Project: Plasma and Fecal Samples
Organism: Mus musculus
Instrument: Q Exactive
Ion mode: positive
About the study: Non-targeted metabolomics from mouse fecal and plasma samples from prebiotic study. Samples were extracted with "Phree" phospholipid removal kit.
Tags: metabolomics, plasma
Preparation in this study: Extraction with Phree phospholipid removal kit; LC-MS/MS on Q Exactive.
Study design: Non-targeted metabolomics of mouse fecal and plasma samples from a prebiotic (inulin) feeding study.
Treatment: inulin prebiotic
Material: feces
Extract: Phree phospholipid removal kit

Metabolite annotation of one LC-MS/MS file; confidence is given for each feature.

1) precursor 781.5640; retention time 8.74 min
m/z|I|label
81.071|21|
95.086|24|
107.086|28|
119.086|21|
121.102|23|
133.101|24|
135.117|20|
145.101|26|
147.117|25|
159.117|29|
161.133|24|
173.132|21|
199.148|25|
211.148|22|
213.164|63|C16H21+
227.180|28|
229.159|26|
241.158|21|
282.279|80|
283.283|34|
285.222|26|
313.216|26|
319.242|80|C24H31+
337.253|417|C24H33O+
355.263|999|C24H35O2+
373.274|354|C24H37O3+
391.190|28|
Annotation: Ion formula C48H77O8+; adduct and structure open. Class: Steroids and steroid derivatives.

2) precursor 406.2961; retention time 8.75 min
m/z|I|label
81.071|25|C6H9+
83.086|27|C6H11+
95.086|24|C7H11+
97.102|27|C7H13+
123.045|33|C7H7O2+
126.055|61|C6H8NO2+
131.049|35|C9H7O+
137.060|32|C8H9O2+
139.040|21|C7H7O3+
147.044|33|C9H7O2+
147.117|46|C11H15+
149.060|90|C9H9O2+
149.096|57|C10H13O+
152.071|35|C8H10NO2+
161.060|110|C10H9O2+
163.076|22|C10H11O2+
164.071|75|C9H10NO2+
165.055|38|C9H9O3+
175.075|49|C11H11O2+
181.050|20|C9H9O4+
189.092|23|C12H13O2+
189.128|154|C13H17O+
193.050|127|C10H9O4+
195.066|21|C10H11O4+
212.238|21|C14H30N+
226.253|23|C15H32N+
325.253|150|C23H33O+ loss of CH7NO3
335.237|48|C24H31O+ loss of H9NO3
343.263|54|C23H35O2+ loss of CH5NO2
353.248|76|C24H33O2+ loss of 2 H2O + NH3
360.290|330|C23H38NO2+ loss of CH2O2
362.307|71|C23H40NO2+ loss of CO2
371.259|244|C24H35O3+ loss of H2O + NH3
388.286|22|C24H38NO3+ loss of H2O
389.269|44|C24H37O4+ loss of NH3
406.295|999|C24H40NO4+ (precursor)
Annotation: Ion formula C24H40NO4+; adduct and structure open.
Chance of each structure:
- CCCCCCCCCCC=CCCCNC(Cc1ccc(O)c(O)c1)C(=O)O as [M+H]+ (in silico) (0.09)
- 3,12-Diketocholanic acid, CC(CCC(=O)O)C1CCC2C3CCC4CC(=O)CCC4(C)C3CC(=O)C12C as [M+NH4]+ (0.04)
- other (0.87)

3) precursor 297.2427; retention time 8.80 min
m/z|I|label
79.055|172|C6H7+
81.071|870|C6H9+
83.086|192|C6H11+
85.102|477|C6H13+
91.055|140|C7H7+
93.070|321|C7H9+
95.086|800|C7H11+
97.102|140|C7H13+
99.081|136|C6H11O+
105.071|108|C8H9+
107.086|274|C8H11+
109.102|432|C8H13+
113.097|602|C7H13O+
119.086|132|C9H11+
121.102|496|C9H13+
123.081|96|C8H11O+
123.117|272|C9H15+
131.086|139|C10H11+
133.101|366|C10H13+
135.117|280|C10H15+
137.133|117|C10H17+
141.128|283|C9H17O+
145.101|128|C11H13+
147.117|145|C11H15+
149.096|131|C10H13O+
149.133|323|C11H17+
151.112|138|C10H15O+
159.117|102|C12H15+
161.133|95|C12H17+
167.143|109|C11H19O+
173.133|111|
243.211|209|C18H27+ loss of 3 H2O
251.179|104|
261.222|335|C18H29O+ loss of 2 H2O
279.232|999|C18H31O2+ loss of H2O
297.243|116|C18H33O3+ (precursor)
Annotation: Ion formula C18H33O3+; adduct and structure open.

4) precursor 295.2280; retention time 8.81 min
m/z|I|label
79.055|195|C6H7+
81.071|432|C6H9+
83.086|223|C6H11+
91.055|158|C7H7+
93.070|348|C7H9+
95.050|94|C6H7O+
95.086|364|C7H11+
97.065|104|C6H9O+
97.102|178|C7H13+
99.081|275|C6H11O+
105.070|131|C8H9+
107.086|278|C8H11+
109.102|230|C8H13+
111.081|203|C7H11O+
119.086|162|C9H11+
121.102|306|C9H13+
123.117|93|C9H15+
125.097|209|C8H13O+
133.101|206|C10H13+
135.117|248|C10H15+
137.060|88|C8H9O2+
137.096|108|C9H13O+
147.117|215|C11H15+
149.133|161|C11H17+
151.112|348|C10H15O+
161.133|170|C12H17+
163.112|139|C11H15O+
165.128|124|C11H17O+
175.149|88|C13H19+
179.107|94|C11H15O2+
179.143|114|C12H19O+
189.112|95|
241.196|98|C18H25+ loss of 3 H2O
259.206|185|C18H27O+ loss of 2 H2O
277.216|999|C18H29O2+ loss of H2O
295.226|443|C18H31O3+ (precursor)
Annotation: Ion formula C18H31O3+; adduct and structure open.

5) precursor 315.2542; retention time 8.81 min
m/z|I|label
81.071|595|C6H9+
83.086|106|C6H11+
85.102|322|C6H13+
91.055|78|C7H7+
93.070|172|C7H9+
95.086|593|C7H11+
97.065|87|C6H9O+
97.102|95|C7H13+
99.081|69|C6H11O+
107.086|144|C8H11+
109.102|344|C8H13+
113.097|435|C7H13O+
121.102|247|C9H13+
123.117|197|C9H15+
131.086|82|C10H11+
133.101|270|C10H13+
135.117|186|C10H15+
137.133|106|C10H17+
141.128|68|C9H17O+
145.101|82|C11H13+
147.117|110|C11H15+
149.096|84|C10H13O+
149.133|303|C11H17+
151.112|93|C10H15O+
159.117|142|C12H15+
167.143|74|C11H19O+
173.132|97|C13H17+
177.128|81|
187.112|114|
195.138|164|
243.211|120|C18H27+ loss of H8O4
247.206|76|C17H27O+ loss of CH8O3
261.221|189|C18H29O+ loss of 3 H2O
265.216|235|C17H29O2+ loss of CH6O2
279.232|999|C18H31O2+ loss of 2 H2O
297.244|149|C18H33O3+ loss of H2O
Annotation: Ion C18H35O4+, likely [M+H]+ of C18H34O4; structure open.
Chance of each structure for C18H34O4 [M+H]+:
- 18-hydroxy-(9,10)-epoxy-octadecanoate, O=C(O)CCCCCCCC1OC1CCCCCCCCO (0.10)
- other (0.90)
